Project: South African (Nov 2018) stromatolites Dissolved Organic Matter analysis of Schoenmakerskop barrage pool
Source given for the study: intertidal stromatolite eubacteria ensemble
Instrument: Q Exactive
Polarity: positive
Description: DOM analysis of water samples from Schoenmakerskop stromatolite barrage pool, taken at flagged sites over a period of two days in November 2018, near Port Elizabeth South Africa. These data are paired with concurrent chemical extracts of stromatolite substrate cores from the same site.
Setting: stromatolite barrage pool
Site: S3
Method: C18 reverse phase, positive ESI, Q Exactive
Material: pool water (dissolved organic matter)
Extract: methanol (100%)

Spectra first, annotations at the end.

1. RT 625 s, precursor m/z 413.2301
mz=156.9897 int=9999 "C2H6O6P+"; mz=213.0522 int=5034 "C6H14O6P+"; mz=313.1410 int=3767 "C12H26O7P+"; mz=138.9790 int=3208 "C2H4O5P+"; mz=101.0961 int=2568 "C6H13O+"; mz=83.0856 int=2529 "C6H11+"; mz=98.9842 int=1525 "H4O4P+"; mz=183.0052 int=1001 "C4H8O6P+"; mz=124.9998 int=979 "C2H6O4P+"; mz=257.0784 int=884 "C8H18O7P+"; mz=109.1011 int=626 "C8H13+"; mz=95.0855 int=607 "C7H11+"; mz=107.0855 int=592 "C8H11+"; mz=121.1012 int=500; mz=81.0700 int=496 "C6H9+"; mz=93.0698 int=485 "C7H9+"; mz=133.1012 int=474 "C10H13+"; mz=145.1012 int=467 "C11H13+"; mz=119.0854 int=454 "C9H11+"; mz=105.0699 int=407 "C8H9+"; mz=159.1165 int=404 "C12H15+"; mz=164.9948 int=385; mz=239.0676 int=379; mz=157.1011 int=373; mz=147.1169 int=349; mz=131.0854 int=336; mz=395.2987 int=310; mz=171.1169 int=297; mz=135.1168 int=282; mz=109.0647 int=281; mz=173.1323 int=279; mz=161.1324 int=265; mz=185.1327 int=259; mz=85.0650 int=255; mz=110.9841 int=254; mz=123.1168 int=236
2. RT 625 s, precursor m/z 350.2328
mz=165.1273 int=9999 "C11H17O+"; mz=107.0855 int=6118 "C8H11+"; mz=95.0491 int=5078 "C6H7O+"; mz=109.0648 int=3396 "C7H9O+"; mz=299.2004 int=3195; mz=83.0856 int=3142 "C6H11+"; mz=109.1012 int=3091 "C8H13+"; mz=135.0803 int=2968 "C9H11O+"; mz=145.1011 int=2600 "C11H13+"; mz=95.0855 int=2209 "C7H11+"; mz=85.0649 int=2165 "C5H9O+"; mz=105.0698 int=2164 "C8H9+"; mz=147.1167 int=2040 "C11H15+"; mz=81.0700 int=2013 "C6H9+"; mz=123.1167 int=1963 "C9H15+"; mz=119.0855 int=1894 "C9H11+"; mz=173.0961 int=1881 "C12H13O+"; mz=121.1011 int=1793; mz=159.1167 int=1727 "C12H15+"; mz=315.1957 int=1725 "C20H27O3+"; mz=131.0855 int=1721 "C10H11+"; mz=180.1145 int=1693 "C11H16O2+•"; mz=187.1116 int=1500 "C13H15O+"; mz=215.1066 int=1420; mz=93.0699 int=1411 "C7H9+"; mz=133.1011 int=1383 "C10H13+"; mz=159.0805 int=1368 "C11H11O+"; mz=157.1012 int=1291 "C12H13+"; mz=171.1167 int=1262 "C13H15+"; mz=111.1168 int=1207 "C8H15+"; mz=177.0910 int=1192 "C11H13O2+"; mz=111.0439 int=1161 "C6H7O2+"; mz=161.0960 int=1157 "C11H13O+"; mz=175.0753 int=1157 "C11H11O2+"; mz=91.0542 int=1090 "C7H7+"; mz=189.0909 int=1033 "C12H13O2+"
3. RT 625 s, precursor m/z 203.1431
mz=203.1431 int=9999 "C14H19O+ precursor"; mz=185.1324 int=2578 "C14H17+"; mz=170.1090 int=936 "C13H14+•"; mz=161.0961 int=931 "C11H13O+"; mz=147.1168 int=850 "C11H15+"; mz=119.0855 int=668 "C9H11+"; mz=133.1011 int=638 "C10H13+"; mz=157.1012 int=583 "C12H13+"; mz=161.1325 int=479 "C12H17+"; mz=105.0699 int=449 "C8H9+"; mz=95.0855 int=405 "C7H11+"; mz=109.1012 int=314 "C8H13+"; mz=81.0700 int=274 "C6H9+"; mz=107.0855 int=261 "C8H11+"; mz=159.1169 int=259 "C12H15+"; mz=145.1012 int=253 "C11H13+"; mz=143.0855 int=222 "C11H11+"; mz=175.1118 int=190 "C12H15O+"; mz=121.1011 int=184; mz=175.1483 int=167 "C13H19+"; mz=93.0699 int=152 "C7H9+"; mz=123.1170 int=120 "C9H15+"; mz=91.0543 int=110 "C7H7+"; mz=156.0932 int=95; mz=147.0807 int=81; mz=131.0851 int=68; mz=129.0698 int=66; mz=155.0854 int=63; mz=142.0774 int=58; mz=117.0696 int=56; mz=79.0542 int=56; mz=133.0647 int=53
4. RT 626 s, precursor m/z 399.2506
mz=199.0728 int=9999 "C6H16O5P+"; mz=299.1617 int=4018 "C12H28O6P+ from *OP(=O)(OCCOCCCC)OCCOCCCC"; mz=101.0961 int=3650 "C6H13O+ from *CCOCCCC"; mz=83.0856 int=2519 "C6H11+"; mz=143.0103 int=1688 "C2H8O5P+"; mz=98.9841 int=1644 "H4O4P+"; mz=399.2504 int=632 "C18H40O7P+ precursor"; mz=124.9997 int=622 "C2H6O4P+"; mz=243.0992 int=306 "C8H20O6P+"; mz=225.0885 int=234 "C8H18O5P+"
5. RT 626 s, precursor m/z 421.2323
mz=421.2324 int=9999 "C18H39NaO7P+ precursor"; mz=146.9816 int=3266 "C2H5NaO4P+"; mz=321.1436 int=3125 "C12H27NaO6P+"; mz=221.0549 int=1169 "C6H15NaO5P+"; mz=203.0441 int=701 "C6H13NaO4P+"; mz=141.0884 int=169 "C6H14NaO2+"
6. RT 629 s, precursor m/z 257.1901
mz=121.1011 int=9999; mz=257.1898 int=8710 "C18H25O+ precursor"; mz=135.0803 int=5385 "C9H11O+"; mz=199.1479 int=5336 "C15H19+"; mz=93.0699 int=2595 "C7H9+"; mz=119.0855 int=2292 "C9H11+"; mz=157.1012 int=2163 "C12H13+"; mz=107.0854 int=2160 "C8H11+"; mz=173.1323 int=2124 "C13H17+"; mz=239.1793 int=1816 "C18H23+"; mz=95.0855 int=1798 "C7H11+"; mz=109.1011 int=1664 "C8H13+"; mz=105.0698 int=1633 "C8H9+"; mz=143.0854 int=1543 "C11H11+"; mz=145.1010 int=1344 "C11H13+"; mz=197.1323 int=1329 "C15H17+"; mz=213.1638 int=1319 "C16H21+"; mz=137.0960 int=1274 "C9H13O+"; mz=133.1010 int=1257 "C10H13+"; mz=159.1168 int=1257 "C12H15+"; mz=183.1167 int=1211 "C14H15+"; mz=171.1167 int=1032 "C13H15+"; mz=131.0854 int=990 "C10H11+"; mz=109.0647 int=946 "C7H9O+"; mz=169.1009 int=918 "C13H13+"; mz=215.1795 int=793 "C16H23+"; mz=111.0803 int=752 "C7H11O+"; mz=81.0700 int=710 "C6H9+"; mz=201.1273 int=706 "C14H17O+"; mz=91.0541 int=663 "C7H7+"; mz=163.1117 int=612 "C11H15O+"; mz=95.0491 int=609 "C6H7O+"; mz=123.0804 int=556 "C8H11O+"; mz=79.0543 int=529 "C6H7+"; mz=187.1117 int=525 "C13H15O+"; mz=147.1168 int=511 "C11H15+"
7. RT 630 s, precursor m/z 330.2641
mz=113.0596 int=9999 "C6H9O2+"; mz=131.0703 int=7631 "C6H11O3+"; mz=85.0649 int=4209 "C5H9O+"; mz=95.0855 int=3850 "C7H11+"; mz=109.1012 int=3586 "C8H13+"; mz=95.0491 int=2368 "C6H7O+"; mz=312.3260 int=2241; mz=81.0700 int=2147 "C6H9+"; mz=83.0856 int=1483 "C6H11+"; mz=123.1167 int=1165 "C9H15+"; mz=103.0389 int=1017 "C4H7O3+"; mz=295.2288 int=1002; mz=313.2378 int=980 "C18H33O4+"; mz=76.0396 int=948; mz=90.0550 int=930; mz=121.1012 int=847; mz=183.1743 int=831 "C12H23O+"; mz=97.1012 int=762 "C7H13+"; mz=93.0699 int=713 "C7H9+"; mz=107.0855 int=681 "C8H11+"; mz=133.1012 int=659 "C10H13+"; mz=240.2677 int=634 "C16H34N+"; mz=119.0857 int=590 "C9H11+"; mz=135.1166 int=586 "C10H15+"; mz=281.2126 int=574; mz=165.1635 int=550 "C12H21+"; mz=149.1327 int=497 "C11H17+"; mz=147.1165 int=479 "C11H15+"; mz=312.2506 int=459; mz=105.0699 int=458 "C8H9+"; mz=312.2027 int=432; mz=145.1009 int=420 "C11H13+"; mz=282.3152 int=399; mz=277.2163 int=386; mz=111.0806 int=379; mz=123.0804 int=371
8. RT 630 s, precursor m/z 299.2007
mz=299.1996 int=9999 "C20H27O2+ precursor"; mz=135.0803 int=4084 "C9H11O+"; mz=281.1898 int=2411 "C20H25O+"; mz=145.1011 int=2187 "C11H13+"; mz=95.0855 int=2087 "C7H11+"; mz=121.1011 int=1703; mz=197.1325 int=1644 "C15H17+"; mz=133.1010 int=1640 "C10H13+"; mz=157.1012 int=1603 "C12H13+"; mz=81.0700 int=1601 "C6H9+"; mz=109.1012 int=1537 "C8H13+"; mz=159.1168 int=1493 "C12H15+"; mz=123.1167 int=1479 "C9H15+"; mz=107.0855 int=1431 "C8H11+"; mz=119.0855 int=1404 "C9H11+"; mz=253.1948 int=1390 "C19H25+"; mz=243.1379 int=1196 "C16H19O2+"; mz=171.1167 int=1186 "C13H15+"; mz=93.0699 int=1181 "C7H9+"; mz=199.1481 int=1175 "C15H19+"; mz=183.1167 int=1147 "C14H15+"; mz=225.1279 int=1121 "C16H17O+"; mz=173.1325 int=1048 "C13H17+"; mz=147.1168 int=1007 "C11H15+"; mz=105.0698 int=999 "C8H9+"; mz=239.1796 int=947 "C18H23+"; mz=211.1120 int=933 "C15H15O+"; mz=111.1168 int=927 "C8H15+"; mz=131.0855 int=907 "C10H11+"; mz=169.1012 int=904 "C13H13+"; mz=161.1323 int=892 "C12H17+"; mz=185.1322 int=878 "C14H17+"; mz=229.1223 int=860 "C15H17O2+"; mz=211.1487 int=857 "C16H19+"; mz=83.0856 int=821 "C6H11+"; mz=201.1635 int=804 "C15H21+"
9. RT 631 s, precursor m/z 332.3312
mz=332.3310 int=9999 "C23H42N+ precursor"; mz=91.0542 int=4038 "C7H7+"; mz=240.2684 int=2425 "C16H34N+"; mz=314.2775 int=212; mz=95.0854 int=181 "C7H11+"; mz=119.0854 int=159; mz=81.0700 int=106; mz=85.1012 int=104; mz=109.1010 int=98
10. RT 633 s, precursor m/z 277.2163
mz=277.2156 int=9999 "C18H29O2+ precursor"; mz=95.0855 int=1958 "C7H11+"; mz=113.0960 int=1595 "C7H13O+"; mz=149.0961 int=1426 "C10H13O+"; mz=109.1011 int=1256 "C8H13+"; mz=121.1011 int=1125; mz=201.1636 int=1092 "C15H21+"; mz=259.2057 int=1090 "C18H27O+"; mz=107.0855 int=816 "C8H11+"; mz=137.0960 int=692 "C9H13O+"; mz=93.0699 int=640 "C7H9+"; mz=147.1168 int=637 "C11H15+"; mz=161.1324 int=622 "C12H17+"; mz=133.1011 int=619 "C10H13+"; mz=85.0649 int=554 "C5H9O+"; mz=203.1431 int=547 "C14H19O+"; mz=145.1012 int=544 "C11H13+"; mz=159.1166 int=543 "C12H15+"; mz=81.0700 int=541 "C6H9+"; mz=119.0854 int=529 "C9H11+"; mz=105.0699 int=466 "C8H9+"; mz=123.1167 int=465 "C9H15+"; mz=151.1116 int=461 "C10H15O+"; mz=163.1117 int=433 "C11H15O+"; mz=221.1535 int=431 "C14H21O2+"; mz=189.1273 int=424 "C13H17O+"; mz=135.1167 int=419 "C10H15+"; mz=241.1951 int=417 "C18H25+"; mz=207.1376 int=416 "C13H19O2+"; mz=185.1323 int=393; mz=165.1273 int=389 "C11H17O+"; mz=219.1745 int=341 "C15H23O+"; mz=109.0647 int=337 "C7H9O+"; mz=161.0961 int=308 "C11H13O+"; mz=125.0960 int=302 "C8H13O+"; mz=131.0855 int=301 "C10H11+"
11. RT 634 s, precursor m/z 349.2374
mz=349.2365 int=9999 "C21H33O4+ precursor"; mz=317.2107 int=3532 "C20H29O3+"; mz=107.0854 int=3327 "C8H11+"; mz=95.0855 int=2868 "C7H11+"; mz=109.1012 int=2578 "C8H13+"; mz=119.0854 int=2345 "C9H11+"; mz=81.0700 int=2326 "C6H9+"; mz=331.2265 int=2247 "C21H31O3+"; mz=133.1012 int=2195 "C10H13+"; mz=135.0802 int=2154 "C9H11O+"; mz=93.0698 int=2142 "C7H9+"; mz=121.1011 int=2010; mz=123.0803 int=1889 "C8H11O+"; mz=85.0648 int=1859 "C5H9O+"; mz=137.0960 int=1809 "C9H13O+"; mz=105.0698 int=1715 "C8H9+"; mz=109.0647 int=1665 "C7H9O+"; mz=191.1063 int=1529 "C12H15O2+"; mz=247.1695 int=1520 "C16H23O2+"; mz=159.1167 int=1473 "C12H15+"; mz=149.0960 int=1374 "C10H13O+"; mz=145.1009 int=1359 "C11H13+"; mz=135.1169 int=1311 "C10H15+"; mz=147.1168 int=1294 "C11H15+"; mz=177.1272 int=1291 "C12H17O+"; mz=299.1998 int=1265 "C20H27O2+"; mz=89.0597 int=1242; mz=163.1119 int=1231 "C11H15O+"; mz=173.1324 int=1224 "C13H17+"; mz=161.0961 int=1200 "C11H13O+"; mz=135.0442 int=1124 "C8H7O2+"; mz=157.1012 int=1107 "C12H13+"; mz=203.1432 int=1078 "C14H19O+"; mz=187.1114 int=1064 "C13H15O+"; mz=123.1165 int=1058 "C9H15+"; mz=131.0857 int=1034 "C10H11+"
12. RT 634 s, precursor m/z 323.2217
mz=95.0855 int=9999 "C7H11+"; mz=149.0233 int=9730 "C8H5O3+"; mz=305.2105 int=9711 "C19H29O3+"; mz=109.1012 int=8319 "C8H13+"; mz=81.0700 int=8222 "C6H9+"; mz=323.2235 int=6616 "C19H31O4+ precursor"; mz=305.2473 int=6557; mz=107.0855 int=6523 "C8H11+"; mz=121.1010 int=6352; mz=123.1168 int=5825 "C9H15+"; mz=93.0699 int=5190 "C7H9+"; mz=119.0855 int=4453 "C9H11+"; mz=133.1010 int=4289 "C10H13+"; mz=135.1168 int=3816 "C10H15+"; mz=147.1168 int=3672 "C11H15+"; mz=83.0856 int=3559 "C6H11+"; mz=149.1325 int=3237 "C11H17+"; mz=151.1116 int=3147 "C10H15O+"; mz=145.1012 int=3071 "C11H13+"; mz=97.1010 int=2966 "C7H13+"; mz=157.1013 int=2822 "C12H13+"; mz=105.0698 int=2788 "C8H9+"; mz=159.1167 int=2619 "C12H15+"; mz=85.0649 int=2549 "C5H9O+"; mz=291.1751 int=2517; mz=161.1326 int=2463 "C12H17+"; mz=287.2366 int=2450; mz=137.0959 int=2402 "C9H13O+"; mz=273.1669 int=2380; mz=165.1273 int=2241 "C11H17O+"; mz=137.1326 int=2237 "C10H17+"; mz=109.0647 int=2145 "C7H9O+"; mz=97.0647 int=2137 "C6H9O+"; mz=111.0804 int=2033 "C7H11O+"; mz=89.0597 int=2024; mz=173.1321 int=2018 "C13H17+"
13. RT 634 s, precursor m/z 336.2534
mz=319.2266 int=9999 "C20H31O3+"; mz=301.2155 int=8472 "C20H29O2+"; mz=95.0855 int=7173 "C7H11+"; mz=151.0964 int=7031; mz=81.0699 int=4806 "C6H9+"; mz=119.0852 int=4430 "C9H11+"; mz=147.1166 int=4427 "C11H15+"; mz=109.1012 int=4174 "C8H13+"; mz=121.1010 int=4113; mz=85.1012 int=3984 "C6H13+"; mz=89.0596 int=3891; mz=107.0854 int=3842 "C8H11+"; mz=99.0804 int=3309 "C6H11O+"; mz=93.0698 int=3129 "C7H9+"; mz=123.1169 int=3106 "C9H15+"; mz=145.1013 int=2988 "C11H13+"; mz=135.1167 int=2968 "C10H15+"; mz=165.1268 int=2874 "C11H17O+"; mz=133.1010 int=2865 "C10H13+"; mz=151.1113 int=2857 "C10H15O+"; mz=109.0647 int=2771 "C7H9O+"; mz=273.2202 int=2741 "C19H29O+"; mz=105.0698 int=2666 "C8H9+"; mz=283.2068 int=2554; mz=159.1167 int=2435 "C12H15+"; mz=318.2491 int=2129; mz=95.0488 int=2116 "C6H7O+"; mz=157.1012 int=2070 "C12H13+"; mz=83.0856 int=2009 "C6H11+"; mz=177.1638 int=1978 "C13H21+"; mz=173.1326 int=1975 "C13H17+"; mz=304.1981 int=1941; mz=255.2108 int=1936 "C19H27+"; mz=135.0801 int=1884 "C9H11O+"; mz=123.0803 int=1862 "C8H11O+"; mz=161.1324 int=1852 "C12H17+"
14. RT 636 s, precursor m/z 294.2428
mz=277.2160 int=9999 "C18H29O2+"; mz=113.0960 int=1711 "C7H13O+"; mz=95.0854 int=1686 "C7H11+"; mz=149.0960 int=1127 "C10H13O+"; mz=201.1635 int=825 "C15H21+"; mz=259.2055 int=725 "C18H27O+"; mz=121.1010 int=532; mz=85.0648 int=438 "C5H9O+"; mz=221.1533 int=413 "C14H21O2+"; mz=207.1378 int=402 "C13H19O2+"; mz=189.1272 int=316; mz=161.1324 int=308; mz=241.1949 int=306; mz=145.1010 int=296; mz=107.0854 int=292; mz=165.1272 int=290; mz=147.1167 int=278; mz=159.1166 int=267; mz=109.1011 int=265; mz=219.1742 int=261; mz=123.1167 int=258; mz=133.1010 int=255; mz=93.0698 int=254; mz=163.1116 int=254; mz=119.0854 int=242; mz=185.1324 int=240; mz=203.1429 int=229; mz=135.1166 int=225
15. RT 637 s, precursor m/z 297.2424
mz=279.2321 int=9999 "C18H31O2+"; mz=95.0855 int=8881 "C7H11+"; mz=81.0700 int=8564 "C6H9+"; mz=109.1012 int=6430 "C8H13+"; mz=169.1222 int=5693 "C10H17O2+"; mz=121.1011 int=4379; mz=107.0855 int=3427 "C8H11+"; mz=93.0699 int=3359 "C7H9+"; mz=123.1168 int=3227 "C9H15+"; mz=135.1168 int=3071 "C10H15+"; mz=139.1116 int=2822 "C9H15O+"; mz=133.1012 int=2195 "C10H13+"; mz=83.0856 int=2082 "C6H11+"; mz=147.1169 int=1981 "C11H15+"; mz=95.0491 int=1979 "C6H7O+"; mz=97.0648 int=1966 "C6H9O+"; mz=97.1012 int=1864 "C7H13+"; mz=119.0855 int=1859 "C9H11+"; mz=261.2215 int=1825 "C18H29O+"; mz=79.0544 int=1700 "C6H7+"; mz=279.1764 int=1664; mz=137.1326 int=1642 "C10H17+"; mz=149.1325 int=1632 "C11H17+"; mz=125.0961 int=1520 "C8H13O+"; mz=145.1008 int=1429 "C11H13+"; mz=159.1169 int=1420 "C12H15+"; mz=131.0854 int=1357 "C10H11+"; mz=173.1324 int=1308; mz=85.0648 int=1295 "C5H9O+"; mz=105.0701 int=1228 "C8H9+"; mz=127.1116 int=1224 "C8H15O+"; mz=99.0804 int=1219 "C6H11O+"; mz=251.2369 int=1144 "C17H31O+"; mz=165.1276 int=1103 "C11H17O+"; mz=149.0962 int=1093 "C10H13O+"; mz=109.0647 int=1084 "C7H9O+"
16. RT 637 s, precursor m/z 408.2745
mz=93.0699 int=9999 "C7H9+"; mz=149.1324 int=8163 "C11H17+"; mz=107.0855 int=8002 "C8H11+"; mz=253.1950 int=7343; mz=121.1011 int=6703; mz=165.0910 int=4201 "C10H13O2+"; mz=81.0700 int=4184 "C6H9+"; mz=281.1900 int=4104 "C20H25O+"; mz=159.1168 int=2942 "C12H15+"; mz=95.0855 int=2417 "C7H11+"; mz=197.1323 int=2204 "C15H17+"; mz=145.1011 int=1898 "C11H13+"; mz=147.1167 int=1701 "C11H15+"; mz=313.2163 int=1698 "C21H29O2+"; mz=119.0855 int=1665 "C9H11+"; mz=109.1012 int=1573 "C8H13+"; mz=79.0544 int=1478 "C6H7+"; mz=133.1010 int=1434 "C10H13+"; mz=123.1167 int=1389 "C9H15+"; mz=105.0698 int=1352 "C8H9+"; mz=299.2003 int=1322 "C20H27O2+"; mz=157.1013 int=1249 "C12H13+"; mz=183.1167 int=1191 "C14H15+"; mz=91.0542 int=1162 "C7H7+"; mz=211.1481 int=1099 "C16H19+"; mz=173.1324 int=1086 "C13H17+"; mz=227.2006 int=1042 "C14H27O2+"; mz=169.1009 int=943 "C13H13+"; mz=171.1166 int=926 "C13H15+"; mz=271.2053 int=900 "C19H27O+"; mz=131.0855 int=795 "C10H11+"; mz=241.2159 int=784 "C15H29O2+"; mz=161.1324 int=731 "C12H17+"; mz=225.1279 int=725; mz=263.1794 int=611 "C20H23+"; mz=143.0853 int=606 "C11H11+"
17. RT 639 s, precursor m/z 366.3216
mz=89.0597 int=9999; mz=195.1225 int=6391 "C8H19O5+"; mz=133.0858 int=4812; mz=349.2946 int=2303 "C19H41O5+"; mz=85.1012 int=1848 "C6H13+"; mz=177.1120 int=1063; mz=151.0964 int=843 "C6H15O4+"; mz=107.0702 int=787 "C4H11O3+"
18. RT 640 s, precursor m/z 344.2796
mz=76.0395 int=9999 "C2H6NO2+"; mz=99.0804 int=4875 "C6H11O+"; mz=326.2695 int=4318 "C19H36NO3+"; mz=95.0855 int=2871 "C7H11+"; mz=89.0597 int=2861; mz=81.0700 int=2553 "C6H9+"; mz=121.1011 int=2287; mz=295.2264 int=2184 "C18H31O3+"; mz=133.0858 int=2127; mz=277.2160 int=2077 "C18H29O2+"; mz=109.1012 int=2029 "C8H13+"; mz=97.1011 int=1850 "C7H13+"; mz=135.1166 int=1848 "C10H15+"; mz=83.0856 int=1695 "C6H11+"; mz=93.0699 int=1296 "C7H9+"; mz=197.1532 int=1197 "C12H21O2+"; mz=107.0856 int=1088 "C8H11+"; mz=327.2007 int=1087; mz=233.2262 int=1005 "C17H29+"; mz=123.1166 int=853 "C9H15+"; mz=111.1167 int=835 "C8H15+"; mz=149.1322 int=765 "C11H17+"; mz=119.0856 int=757 "C9H11+"; mz=85.0650 int=707 "C5H9O+"; mz=215.1637 int=691 "C12H23O3+"; mz=312.2535 int=687 "C18H34NO3+"; mz=97.0650 int=656 "C6H9O+"; mz=133.1008 int=652 "C10H13+"; mz=161.1327 int=640 "C12H17+"; mz=113.0598 int=586 "C6H9O2+"; mz=111.0803 int=584 "C7H11O+"; mz=137.1322 int=560 "C10H17+"; mz=251.2361 int=542 "C17H31O+"; mz=159.1171 int=528 "C12H15+"; mz=79.0544 int=528 "C6H7+"; mz=85.1012 int=507 "C6H13+"

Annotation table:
1 (413.2301): C18H38O8P+; most likely C18H37O8P as [M+H]+. No structure assigned.
Possible structures for C18H37O8P [M+H]+ (probability): CCCCOCCOP(=O)(OCCOCCCC)OCC(=O)OCCCC (in silico) 17%; not listed 83%
2 (350.2328): C20H32NO4+; most likely C20H28O4 as [M+NH4]+. No structure assigned.
3 (203.1431): Ion formula C14H19O+; adduct and structure open.
4 (399.2506): Level 2: Tri(butoxyethyl)phosphate | C18H39O7P | [M+H]+ | CCCCOCCOP(=O)(OCCOCCCC)OCCOCCCC. Belongs to Organic phosphoric acids and derivatives.
5 (421.2323): C18H39NaO7P+; most likely C18H39O7P as [M+Na]+. No structure assigned. Class: Organic phosphoric acids and derivatives.
Possible structures for C18H39O7P [M+Na]+ (probability): Tri(butoxyethyl)phosphate, CCCCOCCOP(=O)(OCCOCCCC)OCCOCCCC 17%; not listed 83%
6 (257.1901): Ion formula C18H25O+; adduct and structure open. Class: Prenol lipids.
7 (330.2641): Ion formula C18H36NO4+; adduct and structure open.
8 (299.2007): Ion formula C20H27O2+; adduct and structure open.
9 (332.3312): Ion formula C23H42N+; adduct and structure open. Class: Benzene and substituted derivatives.
10 (277.2163): Ion formula C18H29O2+; adduct and structure open. Co-elutes with 14, which gives this ion as a fragment: possibly formed in the source.
11 (349.2374): Ion formula C21H33O4+; adduct and structure open.
12 (323.2217): Ion formula C19H31O4+; adduct and structure open.
13 (336.2534): Ion formula C20H34NO3+; adduct and structure open.
14 (294.2428): C18H32NO2+; most likely C18H28O2 as [M+NH4]+. No structure assigned.
15 (297.2424): Ion formula C18H33O3+; adduct and structure open.
16 (408.2745): C23H38NO5+; most likely C23H34O5 as [M+NH4]+. No structure assigned.
17 (366.3216): C19H44NO5+; most likely C19H40O5 as [M+NH4]+. No structure assigned. Class: Organooxygen compounds.
Possible structures for C19H40O5 [M+NH4]+ (probability): 2-[2-[2-(2-undecoxyethoxy)ethoxy]ethoxy]ethanol, CCCCCCCCCCCOCCOCCOCCOCCO 49%; not listed 51%
18 (344.2796): Ion formula C19H38NO4+; adduct and structure open. Class: Carboxylic acids and derivatives.
